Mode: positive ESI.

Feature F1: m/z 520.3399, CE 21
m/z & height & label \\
184.0733 & 999 & C5H15NO4P+ \\
520.3394 & 956 & C26H51NO7P+ precursor \\
104.1070 & 84 & C5H14NO+ \\
84.8701 & 39 &  \\
98.1157 & 38 &  \\
502.3214 & 38 &  \\
104.0803 & 37 &  \\
277.0601 & 37 &  \\
102.9971 & 36 &  \\
71.0067 & 36 &  \\
102.0600 & 35 &  \\
168.9207 & 33 &  \\
70.0724 & 33 &  \\
135.1120 & 30 &  \\
ID: Lipid: LPC 18:2 (C26H50NO7P, [M+H]+). Observed at 4.3 min.

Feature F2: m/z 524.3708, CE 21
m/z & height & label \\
524.3705 & 999 & C26H55NO7P+ precursor \\
184.0733 & 367 & C5H15NO4P+ \\
104.1069 & 310 & C5H14NO+ \\
506.3603 & 84 & C26H53NO6P+ (loss of H2O) \\
341.3050 & 14 &  \\
86.0964 & 13 &  \\
258.1095 & 10 &  \\
ID: Level 3: LPC 18:0 | C26H54NO7P | [M+H]+. Observed at 5.2 min.

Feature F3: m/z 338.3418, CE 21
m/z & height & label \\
338.3416 & 999 & C22H44NO+ precursor \\
256.2633 & 78 & C16H34NO+ (loss of C6H10) \\
321.3151 & 15 & C22H41O+ (loss of NH3) \\
303.3051 & 8 & C22H39+ (loss of H2O + NH3) \\
203.0858 & 7 &  \\
83.0854 & 5 & C6H11+ \\
ID: Composition C22H44NO+; not identified further. Observed at 5.6 min.

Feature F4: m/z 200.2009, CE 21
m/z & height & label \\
200.2010 & 999 & C12H26NO+ precursor \\
140.1433 & 289 & C9H18N+ (loss of C3H8O) \\
74.0965 & 47 & C4H12N+ \\
121.9786 & 26 &  \\
121.9730 & 25 &  \\
53.9267 & 24 &  \\
150.8579 & 23 &  \\
88.9131 & 22 &  \\
ID: Composition C12H26NO+; not identified further. Observed at 1.3 min.

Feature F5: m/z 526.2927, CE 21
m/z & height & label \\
385.2738 & 999 & C25H37O3+ \\
526.2912 & 554 & C27H45NO7P+ precursor \\
203.0850 & 181 & C16H11+ \\
202.9622 & 45 &  \\
108.9083 & 34 &  \\
515.8136 & 33 &  \\
291.6865 & 33 &  \\
312.2779 & 33 &  \\
67.0542 & 32 &  \\
178.1214 & 32 &  \\
148.0771 & 31 &  \\
ID: [M+H]+ of LPE 22:6, C27H44NO7P (rule-based lipid annotation). Observed at 4.2 min.

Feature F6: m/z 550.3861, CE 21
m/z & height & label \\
550.3860 & 999 & C28H57NO7P+ precursor \\
184.0733 & 396 & C5H15NO4P+ \\
104.1069 & 307 & C5H14NO+ \\
532.3757 & 86 & C28H55NO6P+ (loss of H2O) \\
258.1099 & 16 &  \\
86.0964 & 14 &  \\
60.0809 & 14 &  \\
158.9630 & 13 &  \\
533.3768 & 13 &  \\
379.6700 & 13 &  \\
155.0388 & 12 &  \\
135.8294 & 12 &  \\
253.1568 & 12 &  \\
366.3734 & 11 &  \\
85.8971 & 11 &  \\
ID: Level 3: LPC 20:1 | C28H56NO7P | [M+H]+. Observed at 5.3 min.

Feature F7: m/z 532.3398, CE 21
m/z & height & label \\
391.3206 & 999 & C25H43O3+ \\
532.3390 & 488 & C27H51NO7P+ precursor \\
95.0857 & 36 &  \\
392.3250 & 22 &  \\
413.8897 & 22 &  \\
142.1232 & 19 &  \\
83.0853 & 19 &  \\
325.0081 & 18 &  \\
85.0899 & 18 &  \\
178.1855 & 18 &  \\
ID: LPE 22:3, C27H50NO7P, [M+H]+; lysophosphatidylethanolamine by its class-specific fragments. Observed at 5.0 min.

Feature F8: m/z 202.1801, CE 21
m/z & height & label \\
184.1697 & 999 & C11H22NO+ (loss of H2O) \\
170.1540 & 694 & C10H20NO+ (loss of CH4O) \\
202.1800 & 682 & C11H24NO2+ precursor \\
63.8899 & 101 &  \\
88.0389 & 97 & C3H6NO2+ \\
78.9286 & 92 &  \\
105.1149 & 91 &  \\
ID: Ion C11H24NO2+, likely [M+H]+ of C11H23NO2; structure open. Observed at 5.7 min.
Ranked candidates for C11H23NO2 [M+H]+: 11-aminoundecanoicacid, NCCCCCCCCCCC(=O)O (0.20); other (0.80)

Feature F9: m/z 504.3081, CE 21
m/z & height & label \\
363.2892 & 999 & C23H39O3+ \\
504.3074 & 610 & C25H47NO7P+ precursor \\
271.2411 & 71 & C20H31+ \\
102.1276 & 61 & C6H16N+ \\
205.1951 & 52 & C15H25+ \\
364.2924 & 33 &  \\
67.0542 & 31 &  \\
135.1168 & 30 &  \\
93.0698 & 30 &  \\
121.1008 & 28 &  \\
332.2946 & 28 &  \\
129.0548 & 27 &  \\
107.0854 & 24 &  \\
461.2552 & 22 &  \\
109.1014 & 19 &  \\
81.0699 & 16 &  \\
95.0858 & 16 &  \\
495.0880 & 14 &  \\
ID: Level 3: LPE 20:3 | C25H46NO7P | [M+H]+. Observed at 4.7 min.

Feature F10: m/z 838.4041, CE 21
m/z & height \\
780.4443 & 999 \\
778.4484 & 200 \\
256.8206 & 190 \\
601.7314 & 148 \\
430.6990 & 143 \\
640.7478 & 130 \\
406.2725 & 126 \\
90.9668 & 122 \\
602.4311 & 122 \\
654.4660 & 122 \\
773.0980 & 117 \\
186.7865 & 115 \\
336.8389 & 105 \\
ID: Unassigned. Observed at 1.6 min.

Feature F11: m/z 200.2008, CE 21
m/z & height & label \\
200.2009 & 999 & C12H26NO+ precursor \\
140.1433 & 287 & C9H18N+ (loss of C3H8O) \\
188.0083 & 87 &  \\
74.0963 & 33 & C4H12N+ \\
ID: Composition C12H26NO+; not identified further. Observed at 2.3 min.

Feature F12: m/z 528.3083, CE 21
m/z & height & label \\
387.2892 & 999 & C25H39O3+ \\
528.3082 & 486 & C27H47NO7P+ precursor \\
388.2943 & 28 &  \\
133.0866 & 26 &  \\
119.0853 & 24 &  \\
67.0542 & 24 &  \\
81.0698 & 23 &  \\
89.0595 & 22 &  \\
59.9778 & 21 &  \\
ID: lysophosphatidylethanolamine; LPE 22:5; C27H46NO7P; [M+H]+. Observed at 4.5 min.

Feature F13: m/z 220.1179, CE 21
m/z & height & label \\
220.1180 & 999 & C9H18NO5+ precursor \\
90.0550 & 294 & C3H8NO2+ \\
202.1073 & 210 & C9H16NO4+ (loss of H2O) \\
184.0973 & 95 & C9H14NO3+ (loss of 2 H2O) \\
116.0341 & 34 & C4H6NO3+ (*C(=O)NCCC(=O)O) \\
202.1184 & 30 &  \\
202.0960 & 26 &  \\
72.0444 & 21 & C3H6NO+ \\
103.0752 & 17 & C5H11O2+ (*C(O)C(C)(C)CO) \\
194.8345 & 15 &  \\
ID: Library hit: pantothenic acid; C9H17NO5; [M+H]+; CC(C)(CO)C(O)C(=O)NCCC(=O)O. (Organooxygen compounds). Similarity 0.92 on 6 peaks. Observed at 1.5 min.

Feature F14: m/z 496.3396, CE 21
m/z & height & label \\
496.3395 & 999 & C24H51NO7P+ precursor \\
184.0733 & 500 & C5H15NO4P+ \\
104.1070 & 277 & C5H14NO+ \\
478.3294 & 76 & C24H49NO6P+ (loss of H2O) \\
86.0964 & 15 &  \\
313.2740 & 10 &  \\
258.1102 & 10 &  \\
ID: Level 3: LPC 16:0 | C24H50NO7P | [M+H]+. Observed at 4.5 min.

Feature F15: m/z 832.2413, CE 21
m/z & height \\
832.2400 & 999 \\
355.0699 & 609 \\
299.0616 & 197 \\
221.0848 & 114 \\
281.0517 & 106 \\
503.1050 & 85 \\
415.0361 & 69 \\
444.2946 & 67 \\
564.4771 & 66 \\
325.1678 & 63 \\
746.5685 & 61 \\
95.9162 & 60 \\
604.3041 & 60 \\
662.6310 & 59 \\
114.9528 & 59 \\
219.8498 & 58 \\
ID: No annotation. Observed at 4.7 min.

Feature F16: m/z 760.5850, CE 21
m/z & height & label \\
299.0617 & 999 &  \\
149.0451 & 658 & C5H9O5+ \\
431.0867 & 638 &  \\
281.0507 & 549 &  \\
184.0735 & 516 & C5H15NO4P+ \\
357.0677 & 504 &  \\
359.0291 & 493 &  \\
417.0345 & 471 &  \\
760.5829 & 419 & C42H83NO8P+ precursor \\
361.0270 & 415 &  \\
355.0705 & 399 &  \\
301.0592 & 386 &  \\
505.1074 & 385 &  \\
221.0849 & 317 &  \\
344.9752 & 308 &  \\
429.0900 & 300 &  \\
362.8217 & 282 &  \\
343.0177 & 281 &  \\
ID: Level 3: PC 34:1 | C42H82NO8P | [M+H]+. Observed at 2.7 min.

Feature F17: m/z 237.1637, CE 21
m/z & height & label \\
237.1636 & 999 & C18H21+ precursor \\
131.0854 & 411 & C10H11+ \\
219.2107 & 71 &  \\
107.0855 & 23 & C8H11+ \\
222.1402 & 21 &  \\
223.0640 & 20 &  \\
135.1164 & 19 & C10H15+ \\
123.1171 & 18 & C9H15+ \\
121.1009 & 16 &  \\
109.1010 & 15 &  \\
50.0580 & 14 &  \\
50.9035 & 14 &  \\
55.9660 & 13 &  \\
154.8093 & 13 &  \\
53.9145 & 12 &  \\
ID: Composition C18H21+; not identified further. Observed at 4.9 min.
Ranked candidates: 1,1-bis(3,5-dimethylphenyl)ethanol, Cc1cc(C)cc(C(C)(O)c2cc(C)cc(C)c2)c1 as [M+H-H2O]+ (0.08); 4-[1-(3,4-dimethylphenyl)ethenyl]-1,2-dimethylbenzene, C=C(c1ccc(C)c(C)c1)c1ccc(C)c(C)c1 as [M+H]+ (0.05); 1-[1-(3,5-dimethylphenyl)ethenyl]-3,5-dimethylbenzene, C=C(c1cc(C)cc(C)c1)c1cc(C)cc(C)c1 as [M+H]+ (0.04); 1,1-bis(2,5-dimethylphenyl)ethanol, Cc1ccc(C)c(C(C)(O)c2cc(C)ccc2C)c1 as [M+H-H2O]+ (0.03); other (0.80)

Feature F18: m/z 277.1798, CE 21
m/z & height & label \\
277.1797 & 999 & C17H25O3+ precursor \\
221.1171 & 98 & C13H17O3+ (loss of C4H8) \\
235.1693 & 72 & C15H23O2+ (loss of C2H2O) \\
67.0934 & 47 &  \\
ID: Composition C17H25O3+; not identified further. Observed at 5.2 min.

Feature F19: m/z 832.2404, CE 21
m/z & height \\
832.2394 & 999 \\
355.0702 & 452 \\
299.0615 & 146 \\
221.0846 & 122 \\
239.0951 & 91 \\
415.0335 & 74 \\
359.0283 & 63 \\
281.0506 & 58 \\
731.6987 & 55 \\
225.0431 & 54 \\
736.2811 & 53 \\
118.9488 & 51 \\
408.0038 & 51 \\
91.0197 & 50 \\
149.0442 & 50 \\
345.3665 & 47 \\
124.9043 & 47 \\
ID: Unassigned. Observed at 3.6 min.

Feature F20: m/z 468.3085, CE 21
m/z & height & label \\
468.3083 & 999 & C22H47NO7P+ precursor \\
184.0731 & 647 & C5H15NO4P+ \\
104.1070 & 207 & C5H14NO+ \\
408.7878 & 130 &  \\
318.7920 & 64 &  \\
79.0885 & 55 &  \\
344.0168 & 54 &  \\
340.2463 & 52 &  \\
200.0626 & 48 &  \\
160.8552 & 48 &  \\
156.8010 & 48 &  \\
ID: Fragments are those of a lysophosphatidylcholine. Mass fits LPC 14:0, C22H46NO7P, as [M+H]+. Observed at 3.5 min.

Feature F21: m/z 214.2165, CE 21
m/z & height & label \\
214.2167 & 999 & C13H28NO+ precursor \\
154.1589 & 330 & C10H20N+ (loss of C3H8O) \\
158.0271 & 75 &  \\
141.0003 & 68 &  \\
75.8973 & 26 &  \\
89.8675 & 22 &  \\
ID: Ion C13H28NO+, likely [M+H]+ of C13H27NO; structure open. Observed at 5.5 min.

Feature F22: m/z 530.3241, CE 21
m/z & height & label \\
389.3049 & 999 & C25H41O3+ \\
530.3239 & 463 & C27H49NO7P+ precursor \\
390.3080 & 37 &  \\
89.9570 & 20 &  \\
369.3008 & 20 &  \\
358.3110 & 20 &  \\
265.2806 & 18 &  \\
162.0945 & 17 &  \\
517.0627 & 16 &  \\
416.8480 & 16 &  \\
425.3129 & 16 &  \\
212.0940 & 15 &  \\
ID: Fragments are those of a lysophosphatidylethanolamine. Mass fits LPE 22:4, C27H48NO7P, as [M+H]+. Observed at 4.7 min.

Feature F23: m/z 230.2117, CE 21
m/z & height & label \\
198.1850 & 999 & C12H24NO+ (loss of CH4O) \\
230.2115 & 876 & C13H28NO2+ precursor \\
212.2007 & 781 & C13H26NO+ (loss of H2O) \\
140.1435 & 246 & C9H18N+ (loss of C4H10O2) \\
152.1428 & 129 & C10H18N+ (loss of C3H10O2) \\
82.0059 & 128 &  \\
154.0938 & 119 &  \\
75.9387 & 117 &  \\
ID: Ion C13H28NO2+, likely [M+H]+ of C13H27NO2; structure open. Observed at 4.9 min.

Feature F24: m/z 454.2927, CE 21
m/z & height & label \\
454.2921 & 999 & C21H45NO7P+ precursor \\
313.2739 & 957 & C19H37O3+ \\
436.2809 & 204 & C21H43NO6P+ (loss of H2O) \\
62.0601 & 149 & C2H8NO+ \\
393.2397 & 88 & C19H38O6P+ (loss of C2H7NO) \\
284.7368 & 78 &  \\
296.2941 & 66 & C19H38NO+ \\
252.7408 & 62 &  \\
185.9838 & 60 &  \\
274.2036 & 59 &  \\
ID: [M+H]+ of LPE 16:0, C21H44NO7P (rule-based lipid annotation). The spectrum gives chain length, not branching or attachment site. Observed at 4.7 min.

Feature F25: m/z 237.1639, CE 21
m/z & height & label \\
237.1635 & 999 & C18H21+ precursor \\
131.0855 & 363 & C10H11+ \\
222.1401 & 33 &  \\
108.0493 & 14 &  \\
107.0856 & 13 &  \\
108.0946 & 12 &  \\
56.0526 & 12 &  \\
ID: Composition C18H21+; not identified further. Observed at 5.5 min.
Ranked candidates: 1,1-bis(3,5-dimethylphenyl)ethanol, Cc1cc(C)cc(C(C)(O)c2cc(C)cc(C)c2)c1 as [M+H-H2O]+ (0.08); 4-[1-(3,4-dimethylphenyl)ethenyl]-1,2-dimethylbenzene, C=C(c1ccc(C)c(C)c1)c1ccc(C)c(C)c1 as [M+H]+ (0.05); 1-[1-(3,5-dimethylphenyl)ethenyl]-3,5-dimethylbenzene, C=C(c1cc(C)cc(C)c1)c1cc(C)cc(C)c1 as [M+H]+ (0.04); 1,1-bis(2,5-dimethylphenyl)ethanol, Cc1ccc(C)c(C(C)(O)c2cc(C)ccc2C)c1 as [M+H-H2O]+ (0.03); other (0.80)

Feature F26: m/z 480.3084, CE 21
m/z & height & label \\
339.2893 & 999 & C21H39O3+ \\
480.3080 & 395 & C23H47NO7P+ precursor \\
62.0600 & 25 &  \\
340.2935 & 22 &  \\
462.2985 & 19 &  \\
308.2949 & 16 &  \\
265.2529 & 15 &  \\
74.0965 & 10 &  \\
ID: Lipid: LPE 18:1 (C23H46NO7P, [M+H]+). Observed at 4.7 min.

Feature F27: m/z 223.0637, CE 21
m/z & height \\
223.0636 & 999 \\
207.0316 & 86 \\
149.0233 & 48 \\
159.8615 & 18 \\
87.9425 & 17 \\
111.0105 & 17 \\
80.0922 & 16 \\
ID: Not annotated. Observed at 3.0 min.

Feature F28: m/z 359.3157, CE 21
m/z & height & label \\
341.3051 & 999 & C21H41O3+ (loss of H2O) \\
359.3156 & 229 & C21H43O4+ precursor \\
267.2682 & 227 & C18H35O+ (loss of C3H8O3) \\
57.0699 & 146 & C4H9+ \\
95.0856 & 143 & C7H11+ \\
71.0855 & 127 & C5H11+ \\
85.1011 & 126 & C6H13+ \\
109.1013 & 106 & C8H13+ \\
203.0852 & 98 &  \\
97.1012 & 83 & C7H13+ \\
123.1169 & 78 & C9H15+ \\
285.2788 & 66 & C18H37O2+ (loss of C3H6O2) \\
81.0700 & 62 & C6H9+ \\
111.1169 & 53 & C8H15+ \\
83.0856 & 36 & C6H11+ \\
69.0698 & 33 & C5H9+ \\
137.1324 & 32 & C10H17+ \\
249.2574 & 27 & C18H33+ \\
ID: C21H42O4, [M+H]+: MG 18:0 or an isomer (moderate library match). Belongs to monoacylglycerol. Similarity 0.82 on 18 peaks. Observed at 5.6 min.

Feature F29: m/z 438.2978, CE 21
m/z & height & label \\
438.2976 & 999 & C21H45NO6P+ precursor \\
266.2842 & 357 & C18H36N+ \\
420.2873 & 220 & C21H43NO5P+ (loss of H2O) \\
284.2944 & 216 & C18H38NO+ \\
239.1485 & 154 &  \\
421.3511 & 76 &  \\
133.0858 & 68 &  \\
89.0596 & 62 &  \\
193.8010 & 33 &  \\
97.0604 & 29 &  \\
ID: Lipid LPE O-16:1 (C21H44NO6P, [M+H]+); chains and positions are not fixed. Observed at 4.9 min.

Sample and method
Source: Homo sapiens; human cytomegalovirus
Acquired on: Thermo Orbitrap Exploris 240
Study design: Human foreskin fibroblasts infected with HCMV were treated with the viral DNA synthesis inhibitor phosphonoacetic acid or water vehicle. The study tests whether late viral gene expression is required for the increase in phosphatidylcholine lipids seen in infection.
This injection: time: 72 hours post infection; material: cultured primary fibroblast cells; strain: primary human foreskin fibroblasts (HFF); method: positive mode, reversed phase C18; treatment: HCMV infection with vehicle (water)
Project: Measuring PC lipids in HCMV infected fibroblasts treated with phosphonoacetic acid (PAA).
